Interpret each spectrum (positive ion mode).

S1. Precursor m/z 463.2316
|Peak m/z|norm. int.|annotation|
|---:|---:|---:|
|463.2311|367|C25H35O8+ precursor|
|445.2199|56|C25H33O7+ (loss of H2O)|
|367.1318|66||
|363.1446|40|C19H23O7+ (loss of C6H12O)|
|288.2021|322||
|287.1986|999|C19H27O2+ (loss of C6H8O6)|
|285.1832|54|C19H25O2+ (loss of C6H10O6)|
|245.1508|105|C16H21O2+|
|231.1342|61||
|217.1179|90||
|206.1204|50||
|205.1208|515|C13H17O2+|
|192.1077|97||
|191.1047|478|C12H15O2+|
|165.0930|118||
|159.0265|107|C6H7O5+|
|141.0158|423||
|113.0206|48||
ID: Composition C25H35O8+; not identified further. tR 228 s.

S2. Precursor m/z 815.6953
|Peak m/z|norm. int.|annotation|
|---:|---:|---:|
|815.6934|278|C47H96N2O6P+ precursor|
|812.9882|68||
|797.6170|42||
|793.5277|44||
|759.1679|103||
|745.1017|54||
|718.5299|51||
|675.2548|44||
|661.3369|61||
|646.1973|63||
|631.4743|65|C34H68N2O6P+ (loss of C13H28)|
|587.5485|49|C36H76O3P+|
|575.0270|49||
|533.3208|72||
|493.1303|75||
|486.6531|49||
|471.3388|56||
|438.1066|79||
|409.2442|47||
|245.1431|79||
|245.1062|61||
|243.1267|77||
|192.9787|58||
|185.0714|54||
|184.0715|999|C5H15NO4P+|
ID: Lipid: SM 42:1;O2 (C47H95N2O6P, [M+H]+). tR 317 s.

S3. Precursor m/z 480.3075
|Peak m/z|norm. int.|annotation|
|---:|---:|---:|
|462.2973|66|C23H45NO6P+ (loss of H2O)|
|459.7278|66||
|459.1863|48||
|449.1639|49||
|445.2992|44||
|438.2394|44||
|427.1200|56||
|419.2442|199||
|418.8686|56||
|405.2290|71||
|385.9089|60||
|361.2267|43||
|340.2869|92||
|339.2886|999|C21H39O3+ (loss of C2H8NO4P)|
|337.2747|51|C21H37O3+ (loss of C2H10NO4P)|
|328.8869|43||
|314.1067|56||
|309.2956|141||
|308.2884|94||
|299.1341|49||
|291.7966|63||
|289.1702|44||
|270.9373|48||
|261.2060|60|C14H29O4+|
|258.8101|54||
|161.1038|61||
|155.0041|48||
|111.0827|60||
ID: Lipid: LPE 18:1 (C23H46NO7P, [M+H]+). tR 264 s.

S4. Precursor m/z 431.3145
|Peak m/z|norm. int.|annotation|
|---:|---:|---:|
|431.3182|999|C27H43O4+ precursor|
|414.3047|62||
|413.3061|292|C27H41O3+ (loss of H2O)|
|410.0140|41||
|399.0389|45||
|397.3087|39||
|395.2949|292|C27H39O2+ (loss of 2 H2O)|
|377.2814|120|C27H37O+ (loss of 3 H2O)|
|371.2577|45|C24H35O3+ (loss of C3H8O)|
|367.2997|164|C26H39O+ (loss of CH2O2 + H2O)|
|328.8372|42||
|318.2061|47||
|315.1926|38|C20H27O3+ (loss of C7H16O)|
|299.2376|39|C21H31O+ (loss of C6H12O3)|
|269.1909|69|C19H25O+ (loss of C8H18O3)|
|255.2751|53||
|217.1422|56|C11H21O4+|
|213.1545|38||
|211.1500|52||
|202.1347|41||
|201.1648|46|C15H21+|
|187.1438|41||
|177.1727|40||
|177.1244|76||
|172.9911|39||
|149.1280|41||
|97.0999|52|C7H13+|
|81.0743|52||
ID: Composition C27H43O4+; not identified further. tR 263 s.

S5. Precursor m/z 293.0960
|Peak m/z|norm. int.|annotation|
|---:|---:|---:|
|293.0970|385|C10H17N2O8+ precursor|
|161.0618|84||
|160.0590|999|C6H10NO4+ from *CCN(CC(=O)O)CC(=O)O|
|132.0638|260|C5H10NO3+ (loss of C5H7NO5)|
ID: Level 2: EDTA | C10H16N2O8 | [M+H]+ | C(C(=O)O)N(CCN(CC(=O)O)CC(=O)O)CC(=O)O. Belongs to Carboxylic acids and derivatives. tR 19 s.

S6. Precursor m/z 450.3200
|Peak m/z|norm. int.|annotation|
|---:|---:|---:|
|433.3124|42||
|432.3091|199|C26H42NO4+ (loss of H2O)|
|415.3027|314||
|414.2985|999|C26H40NO3+ (loss of 2 H2O)|
|339.2679|149|C24H35O+ (loss of C2H9NO4)|
|321.2570|50|C24H33+ (loss of C2H11NO5)|
|238.1451|50|C13H20NO3+|
|201.1600|58||
ID: Glycoursodeoxycholic acid, CC(CCC(=O)NCC(=O)O)C1CCC2C3C(O)CC4CC(O)CCC4(C)C3CCC12C or a close isomer (C26H43NO5, [M+H]+). Likely class: Steroids and steroid derivatives. tR 223 s.

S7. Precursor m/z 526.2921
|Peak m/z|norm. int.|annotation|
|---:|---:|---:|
|526.2893|577|C27H45NO7P+ precursor|
|524.2794|428||
|523.2643|120||
|508.2857|280||
|483.2347|102||
|483.1595|71||
|483.0800|81||
|482.2307|75||
|481.2303|648|C25H38O7P+ (loss of C2H7N)|
|463.2224|187|C25H36O6P+ (loss of C2H9NO)|
|386.2834|149|C21H41NO3P+ (loss of C6H4O4)|
|385.2696|999||
|354.2780|71||
|329.2403|64||
|281.1928|66||
|226.1648|62||
|223.1479|73|C17H19+|
|216.0645|95||
|197.1234|62||
|194.9980|66||
|173.0196|104|C3H10O6P+|
|167.0739|66||
|164.0070|89||
|155.0149|110||
|145.1036|71||
|141.0903|66|C8H13O2+|
|121.1004|77|C9H13+|
|107.0835|77|C8H11+|
ID: Fragments are those of a lysophosphatidylethanolamine. Mass fits LPE 22:6, C27H44NO7P, as [M+H]+. tR 253 s.

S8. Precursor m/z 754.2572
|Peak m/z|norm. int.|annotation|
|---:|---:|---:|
|737.2600|105||
|736.2490|349|C31H48NO15P2+ (loss of H2O)|
|636.9692|81||
|585.2631|432||
|584.2600|999||
|584.2042|105||
|480.0789|85|C17H24NO11P2+|
|468.1255|81|C17H27NO12P+|
|451.1147|205||
|450.1170|298|C17H25NO11P+|
|438.1270|115||
|402.9183|103||
|348.1055|81||
|316.1452|95||
|301.1190|117||
|300.1408|127||
|300.1151|88||
|299.1389|706||
|286.1239|147||
|285.1184|159||
|284.1089|93||
|282.9012|110||
|255.1479|83||
|255.1211|98|C13H19O5+|
|225.0971|110||
|163.9878|100||
|136.9990|81|C3H6O4P+|
|82.9418|100||
ID: Formula only (level 4): C31H49NO16P2, [M+H]+. tR 236 s.

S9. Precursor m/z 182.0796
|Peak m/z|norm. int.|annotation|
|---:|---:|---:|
|182.0806|488|C9H12NO3+ precursor|
|165.0523|948|C9H9O3+ (loss of NH3)|
|147.0423|110|C9H7O2+ (loss of H2O + NH3)|
|137.0791|88||
|136.0732|999||
|123.0420|128|C7H7O2+ (loss of C2H5NO)|
|119.0481|157|C8H7O+ (loss of CH5NO2)|
ID: Tyrosine, C9H11NO3, [M+H]+, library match (level 2). SMILES NC(Cc1ccc(O)cc1)C(=O)O. Class: Organic acids and derivatives / Carboxylic acids and derivatives. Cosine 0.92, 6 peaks. tR 23 s.

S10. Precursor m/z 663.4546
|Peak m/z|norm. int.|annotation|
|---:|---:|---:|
|663.4532|697|C42H64O4P+ precursor|
|625.4990|53||
|625.0071|56||
|610.3867|56||
|608.4014|300||
|607.3939|537|C38H56O4P+ (loss of C4H8)|
|588.4354|51||
|581.3507|54||
|572.1568|59||
|557.4465|51||
|553.3204|73||
|552.3265|310||
|551.3260|756|C34H48O4P+ (loss of C8H16)|
|497.2711|81||
|496.8267|64||
|496.2664|213||
|495.2651|999|C30H40O4P+ (loss of C12H24)|
|439.2029|238|C26H32O4P+|
|385.1447|79||
|383.1406|249|C22H24O4P+|
|376.7289|56||
|327.0787|104||
|315.0944|66||
|303.8379|50||
|264.8505|68||
|232.9557|51||
|204.9815|53||
|203.0107|61||
ID: Tentative: Tris(2,4-di-tert-butylphenyl)phosphate (C42H63O4P, [M+H]+), CC(C)(C)c1ccc(OP(=O)(Oc2ccc(C(C)(C)C)cc2C(C)(C)C)Oc2ccc(C(C)(C)C)cc2C(C)(C)C)c(C(C)(C)C)c1, or a close isomer. (Organic phosphoric acids and derivatives). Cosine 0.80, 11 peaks. tR 379 s.

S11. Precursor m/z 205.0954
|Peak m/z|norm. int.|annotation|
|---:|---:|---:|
|205.0964|132|C11H13N2O2+ precursor|
|189.0731|75||
|188.0689|999|C11H10NO2+ (loss of NH3)|
|146.0578|166|C9H8NO+ (loss of C2H5NO)|
|144.0783|48||
ID: Tryptophan, C11H12N2O2, [M+H]+, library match (level 2). SMILES NC(Cc1c[nH]c2ccccc12)C(=O)O The spectrum does not separate it from O=C(O)CNCc1c[nH]c2ccccc12. Compound class: Organoheterocyclic compounds > Indoles and derivatives. tR 78 s.

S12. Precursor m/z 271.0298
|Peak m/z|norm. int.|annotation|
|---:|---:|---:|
|271.0304|453|C9H11N4O2S2+ precursor|
|158.0090|45|C6H8NS2+ (loss of C3H3N3O2)|
|157.0124|110||
|156.0095|999||
|108.0435|85|C6H6NO+ (loss of C3H5N3OS2)|
ID: [M+H]+, C9H10N4O2S2, Cc1nnc(NS(=O)(=O)c2ccc(N)cc2)s1, sulfamethizole [level 2]. Class: Benzenoids > Benzene and substituted derivatives. tR 147 s.

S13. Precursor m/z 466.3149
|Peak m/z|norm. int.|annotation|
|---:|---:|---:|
|448.2835|40||
|434.1792|40||
|432.3012|51||
|431.3004|124||
|430.2939|488|C26H40NO4+ (loss of 2 H2O)|
|413.2861|249||
|412.2834|999|C26H38NO3+ (loss of 3 H2O)|
|353.0302|41||
|338.2562|138||
|337.2491|266|C24H33O+ (loss of C2H11NO5)|
|320.2477|51||
|319.2380|157|C24H31+ (loss of C2H13NO6)|
|317.0016|40||
|291.1292|40||
|269.2282|43||
|241.1958|60|C18H25+|
|227.1384|72||
|214.1671|74||
|213.1635|61|C16H21+|
|209.1272|50||
|195.1131|42||
|183.1169|41|C14H15+|
|165.1235|42||
|135.1159|43||
ID: [M+H]+ of C26H43NO6. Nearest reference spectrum glycocholic acid, C1(O)CC2C(C(O)CC3CC(O)CCC32C)C2CCC(C(C)CCC(=O)NCC(=O)O)C12C; the fit is partial, so an isomer is as likely. Class: Lipids and lipid-like molecules > Steroids and steroid derivatives. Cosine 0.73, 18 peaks. tR 204 s.

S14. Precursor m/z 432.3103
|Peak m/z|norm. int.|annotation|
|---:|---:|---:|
|415.3017|358||
|414.2991|999|C26H40NO3+ (loss of H2O)|
|342.8766|50||
|340.2617|41|C23H34NO+ (loss of C3H8O3)|
|339.2648|176|C24H35O+ (loss of C2H7NO3)|
|322.2587|76||
|321.2551|200|C24H33+ (loss of C2H9NO4)|
|271.2072|58|C19H27O+ (loss of C7H15NO3)|
|266.1772|47||
|265.1636|50||
|264.1592|63|C15H22NO3+ (loss of C11H20O)|
|247.9180|58||
|240.1597|49|C13H22NO3+ (loss of C13H20O)|
|238.1390|90||
|225.1590|57||
|224.1252|63|C12H18NO3+|
|217.1555|121|C15H21O+|
|215.1772|137|C16H23+|
|201.1645|49|C15H21+|
|200.1574|54||
|184.0922|50||
|177.1306|55||
|174.9146|68||
|169.1600|61||
|163.1102|57|C11H15O+|
|147.1233|55||
|119.0803|58||
|76.0372|120|C2H6NO2+|
ID: Composition C26H42NO4+; not identified further. tR 223 s.

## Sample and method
Sample origin: Homo sapiens
MS platform: maXis
Project: DrugMetabolism
MassIVE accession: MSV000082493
